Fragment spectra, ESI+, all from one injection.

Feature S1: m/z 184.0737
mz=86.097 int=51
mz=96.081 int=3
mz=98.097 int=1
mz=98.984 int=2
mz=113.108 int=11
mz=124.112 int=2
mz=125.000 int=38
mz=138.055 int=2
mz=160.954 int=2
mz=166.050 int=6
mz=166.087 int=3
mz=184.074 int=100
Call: Ion formula C5H15NO4P+; adduct and structure open. (p = 1.00). Eluted at 31 s.

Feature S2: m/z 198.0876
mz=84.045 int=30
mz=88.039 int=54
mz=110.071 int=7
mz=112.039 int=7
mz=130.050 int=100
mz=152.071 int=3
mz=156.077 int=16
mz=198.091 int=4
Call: Ion C8H12N3O3+, likely [M+H]+ of C8H11N3O3; structure open. Likely class: Carboxylic acids and derivatives. (p = 0.90). Eluted at 34 s.
Candidates for C8H11N3O3 [M+H]+, with the chance of each: 2-acetamido-3-pyrazol-1-ylpropanoic acid, CC(=O)NC(Cn1cccn1)C(=O)O (in silico) 0.11 | something else 0.89

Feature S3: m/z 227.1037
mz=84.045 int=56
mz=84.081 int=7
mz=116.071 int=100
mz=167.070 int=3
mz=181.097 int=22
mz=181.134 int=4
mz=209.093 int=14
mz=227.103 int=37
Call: C10H14N2O4, [M+H]+: PyroGlu-Pro or an isomer (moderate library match). O=C1CCC(C(=O)N2CCCC2C(=O)O)N1. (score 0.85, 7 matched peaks). Eluted at 34 s.

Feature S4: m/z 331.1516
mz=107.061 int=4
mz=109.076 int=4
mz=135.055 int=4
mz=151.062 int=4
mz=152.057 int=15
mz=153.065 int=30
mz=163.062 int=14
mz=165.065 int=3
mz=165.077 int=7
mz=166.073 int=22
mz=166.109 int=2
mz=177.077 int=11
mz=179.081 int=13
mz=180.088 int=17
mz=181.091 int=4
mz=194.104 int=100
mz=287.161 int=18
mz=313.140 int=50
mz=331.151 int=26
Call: Ion C15H19N6O3+, likely [M+H]+ of C15H18N6O3; structure open. Likely class: Pteridines and derivatives. (p = 0.96). Eluted at 55 s.
Candidates for C15H18N6O3 [M+H]+, with the chance of each: CN1c2c(nc(N)[nH]c2=O)NCC1CNc1ccc(C(=O)O)cc1 0.45 | Nc1nc2c(c(=O)[nH]1)NC(CCNc1ccc(C(=O)O)cc1)CN2 0.16 | something else 0.39

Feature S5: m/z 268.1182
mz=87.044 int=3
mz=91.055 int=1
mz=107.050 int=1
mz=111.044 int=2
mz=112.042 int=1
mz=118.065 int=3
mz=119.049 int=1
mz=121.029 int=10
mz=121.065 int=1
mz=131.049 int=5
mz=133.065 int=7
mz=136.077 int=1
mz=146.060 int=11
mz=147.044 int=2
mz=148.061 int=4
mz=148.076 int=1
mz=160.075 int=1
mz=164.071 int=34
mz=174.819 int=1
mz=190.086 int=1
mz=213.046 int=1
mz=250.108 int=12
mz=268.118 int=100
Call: Ion formula C13H18NO5+; adduct and structure open. (p = 0.99). Eluted at 71 s.

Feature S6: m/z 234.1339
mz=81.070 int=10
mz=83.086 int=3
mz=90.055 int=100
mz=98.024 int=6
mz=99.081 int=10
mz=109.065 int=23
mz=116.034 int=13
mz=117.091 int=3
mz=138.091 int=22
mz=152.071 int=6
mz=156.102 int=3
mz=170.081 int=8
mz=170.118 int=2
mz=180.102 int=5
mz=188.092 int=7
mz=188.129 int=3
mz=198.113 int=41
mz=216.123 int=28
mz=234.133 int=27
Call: Ion C10H20NO5+, likely [M+H]+ of C10H19NO5; structure open. (p = 0.99). Eluted at 74 s.
Candidates for C10H19NO5 [M+H]+, with the chance of each: CC(O)C(C)(C)C(O)C(=O)NCCC(=O)O 0.20 | CCC(C)(CO)C(O)C(=O)NCCC(=O)O (in silico) 0.10 | CC(C)(CCO)C(O)C(=O)NCCC(=O)O 0.03 | something else 0.67

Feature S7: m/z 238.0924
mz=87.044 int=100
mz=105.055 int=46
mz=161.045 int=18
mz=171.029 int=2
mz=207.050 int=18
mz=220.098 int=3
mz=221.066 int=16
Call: Ion formula C8H16NO7+; adduct and structure open. Likely class: Carboxylic acids and derivatives. (p = 1.00). Eluted at 83 s.

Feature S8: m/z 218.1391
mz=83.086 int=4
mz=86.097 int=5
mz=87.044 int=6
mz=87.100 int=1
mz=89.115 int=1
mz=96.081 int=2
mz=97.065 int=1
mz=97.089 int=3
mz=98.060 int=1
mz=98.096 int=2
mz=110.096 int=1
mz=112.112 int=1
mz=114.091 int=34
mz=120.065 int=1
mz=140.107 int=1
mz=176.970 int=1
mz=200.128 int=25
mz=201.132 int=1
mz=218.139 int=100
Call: Ion formula C10H20NO4+; adduct and structure open. (p = 0.97). Eluted at 85 s.

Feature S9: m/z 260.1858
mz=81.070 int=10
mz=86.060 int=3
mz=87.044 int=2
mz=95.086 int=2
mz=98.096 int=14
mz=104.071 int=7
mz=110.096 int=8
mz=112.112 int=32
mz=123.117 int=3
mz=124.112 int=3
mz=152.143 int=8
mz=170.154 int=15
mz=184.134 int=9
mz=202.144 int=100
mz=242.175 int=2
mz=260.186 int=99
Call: Ion formula C13H26NO4+; adduct and structure open. (p = 0.99). Eluted at 86 s.

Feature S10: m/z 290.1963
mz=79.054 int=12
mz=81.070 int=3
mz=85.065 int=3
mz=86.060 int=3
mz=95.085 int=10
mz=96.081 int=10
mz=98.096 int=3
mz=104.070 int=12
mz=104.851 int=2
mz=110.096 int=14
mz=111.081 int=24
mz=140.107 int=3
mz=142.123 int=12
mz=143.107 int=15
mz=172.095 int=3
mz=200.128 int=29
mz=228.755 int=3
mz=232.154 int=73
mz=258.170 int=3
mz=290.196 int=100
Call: Tentative composition C14H28NO5+. (p = 0.68). Eluted at 89 s.

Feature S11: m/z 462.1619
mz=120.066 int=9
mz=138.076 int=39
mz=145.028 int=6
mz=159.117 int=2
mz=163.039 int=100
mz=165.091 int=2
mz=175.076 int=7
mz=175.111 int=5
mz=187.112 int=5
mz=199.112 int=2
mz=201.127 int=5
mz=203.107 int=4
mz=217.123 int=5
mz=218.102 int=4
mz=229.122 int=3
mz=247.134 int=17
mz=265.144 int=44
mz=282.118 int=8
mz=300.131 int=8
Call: Precursor ion composition C19H28NO12+; no structure assigned. Eluted at 91 s.

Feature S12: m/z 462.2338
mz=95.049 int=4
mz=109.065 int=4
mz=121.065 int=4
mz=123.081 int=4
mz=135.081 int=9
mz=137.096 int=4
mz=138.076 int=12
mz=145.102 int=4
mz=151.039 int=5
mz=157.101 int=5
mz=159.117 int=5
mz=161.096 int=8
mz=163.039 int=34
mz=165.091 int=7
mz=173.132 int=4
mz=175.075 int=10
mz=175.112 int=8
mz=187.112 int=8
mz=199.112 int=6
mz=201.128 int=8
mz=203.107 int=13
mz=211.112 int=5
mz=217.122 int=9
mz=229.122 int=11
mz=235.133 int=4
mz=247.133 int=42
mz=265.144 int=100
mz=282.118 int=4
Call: Ion C21H36NO10+, likely [M+NH4]+ of C21H32O10; structure open. Likely class: Prenol lipids. (p = 0.97). Eluted at 93 s.
Candidates for C21H32O10 [M+NH4]+, with the chance of each: dihydrophaseic acid 4-O-glucoside, CC(C=CC1(O)C2(C)COC1(C)CC(OC1OC(CO)C(O)C(O)C1O)C2)=CC(=O)O 0.27 | CC1C2(OC3OC(CO)C(O)C(O)C3O)CC34CC(=O)OC3(CC(O)C4C)C1(C)CO2 0.05 | something else 0.68

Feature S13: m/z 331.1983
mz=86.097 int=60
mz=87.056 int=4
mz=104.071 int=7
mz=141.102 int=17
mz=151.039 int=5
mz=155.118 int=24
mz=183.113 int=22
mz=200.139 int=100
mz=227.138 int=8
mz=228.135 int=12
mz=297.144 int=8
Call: Ion C14H27N4O5+, likely [M+H]+ of C14H26N4O5; structure open. (p = 0.98). Eluted at 96 s.

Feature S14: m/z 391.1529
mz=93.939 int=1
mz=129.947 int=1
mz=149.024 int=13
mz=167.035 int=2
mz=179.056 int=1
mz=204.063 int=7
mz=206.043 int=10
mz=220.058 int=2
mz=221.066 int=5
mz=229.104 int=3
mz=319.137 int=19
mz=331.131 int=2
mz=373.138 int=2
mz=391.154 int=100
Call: Unknown. Eluted at 98 s.

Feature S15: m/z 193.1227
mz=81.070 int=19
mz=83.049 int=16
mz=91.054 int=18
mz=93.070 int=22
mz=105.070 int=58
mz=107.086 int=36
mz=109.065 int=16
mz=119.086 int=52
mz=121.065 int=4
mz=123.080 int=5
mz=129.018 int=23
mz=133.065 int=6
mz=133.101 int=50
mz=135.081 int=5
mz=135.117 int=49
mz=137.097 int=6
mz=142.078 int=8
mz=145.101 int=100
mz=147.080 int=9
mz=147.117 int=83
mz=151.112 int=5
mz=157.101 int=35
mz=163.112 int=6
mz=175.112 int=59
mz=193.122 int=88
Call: Ion formula C12H17O2+; adduct and structure open. (p = 0.99). Eluted at 101 s.

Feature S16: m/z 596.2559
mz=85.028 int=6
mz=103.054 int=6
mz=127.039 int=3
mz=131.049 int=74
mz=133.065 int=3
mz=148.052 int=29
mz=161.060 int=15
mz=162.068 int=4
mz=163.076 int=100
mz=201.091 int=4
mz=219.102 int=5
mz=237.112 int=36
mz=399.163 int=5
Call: Ion C25H42NO15+, likely [M+NH4]+ of C25H38O15; structure open. (p = 1.00). Eluted at 101 s.

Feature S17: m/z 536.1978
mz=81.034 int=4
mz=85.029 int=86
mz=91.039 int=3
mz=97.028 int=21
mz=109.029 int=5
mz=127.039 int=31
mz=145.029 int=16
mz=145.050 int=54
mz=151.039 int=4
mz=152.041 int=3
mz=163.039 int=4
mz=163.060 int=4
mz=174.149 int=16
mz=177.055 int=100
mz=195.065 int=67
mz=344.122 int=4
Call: Ion formula C22H34NO14+; adduct and structure open. Likely class: Organooxygen compounds. (p = 1.00). Eluted at 105 s.

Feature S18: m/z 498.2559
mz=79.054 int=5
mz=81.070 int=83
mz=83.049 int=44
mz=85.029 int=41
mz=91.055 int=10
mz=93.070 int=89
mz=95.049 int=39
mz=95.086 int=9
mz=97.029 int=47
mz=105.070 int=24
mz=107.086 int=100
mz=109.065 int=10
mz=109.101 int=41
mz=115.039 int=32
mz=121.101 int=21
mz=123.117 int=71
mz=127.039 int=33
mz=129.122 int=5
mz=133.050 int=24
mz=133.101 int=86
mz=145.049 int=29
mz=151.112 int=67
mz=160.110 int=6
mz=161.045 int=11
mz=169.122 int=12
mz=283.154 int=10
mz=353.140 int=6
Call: Ion C21H40NO12+, likely [M+NH4]+ of C21H36O12; structure open. (p = 0.99). Eluted at 110 s.

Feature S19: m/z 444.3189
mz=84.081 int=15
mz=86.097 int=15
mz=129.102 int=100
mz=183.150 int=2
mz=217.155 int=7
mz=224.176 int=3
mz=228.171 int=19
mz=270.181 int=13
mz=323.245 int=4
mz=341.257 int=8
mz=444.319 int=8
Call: Ion C21H42N5O5+, likely [M+H]+ of C21H41N5O5; structure open. (p = 0.99). Eluted at 113 s.

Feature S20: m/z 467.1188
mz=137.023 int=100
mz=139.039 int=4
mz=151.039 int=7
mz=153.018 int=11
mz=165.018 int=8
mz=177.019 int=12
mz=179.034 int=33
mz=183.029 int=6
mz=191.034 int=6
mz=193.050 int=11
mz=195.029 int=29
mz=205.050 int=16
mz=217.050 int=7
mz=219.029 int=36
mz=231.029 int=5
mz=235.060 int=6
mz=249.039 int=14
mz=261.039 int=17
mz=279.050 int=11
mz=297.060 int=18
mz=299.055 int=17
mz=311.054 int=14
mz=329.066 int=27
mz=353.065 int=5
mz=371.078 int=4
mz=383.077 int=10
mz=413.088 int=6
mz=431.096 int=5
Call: Ion C21H23O12+, likely [M+H]+ of C21H22O12; structure open. (p = 0.99). Eluted at 113 s.

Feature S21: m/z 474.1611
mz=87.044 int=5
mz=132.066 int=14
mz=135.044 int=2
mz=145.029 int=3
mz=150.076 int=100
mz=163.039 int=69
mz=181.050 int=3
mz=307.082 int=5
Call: Ion formula C20H28NO12+; adduct and structure open. (p = 1.00). Eluted at 114 s.

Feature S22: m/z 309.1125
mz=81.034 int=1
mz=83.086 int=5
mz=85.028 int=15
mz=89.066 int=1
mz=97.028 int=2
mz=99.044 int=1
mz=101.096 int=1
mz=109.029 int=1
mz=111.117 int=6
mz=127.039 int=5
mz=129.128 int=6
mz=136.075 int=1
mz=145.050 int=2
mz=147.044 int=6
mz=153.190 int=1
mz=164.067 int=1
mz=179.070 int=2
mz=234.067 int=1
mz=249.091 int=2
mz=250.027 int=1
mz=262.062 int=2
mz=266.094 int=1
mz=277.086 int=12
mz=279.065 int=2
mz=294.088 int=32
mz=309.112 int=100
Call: Tentative composition C19H17O4+. (p = 0.60). Eluted at 128 s.

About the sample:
Organism or sample type: Cucumis melo
Acquired on: Q Exactive
Treatment: Pseudomonas 1606 and 3610 together
Material: stem 2
Title: bacterized plants
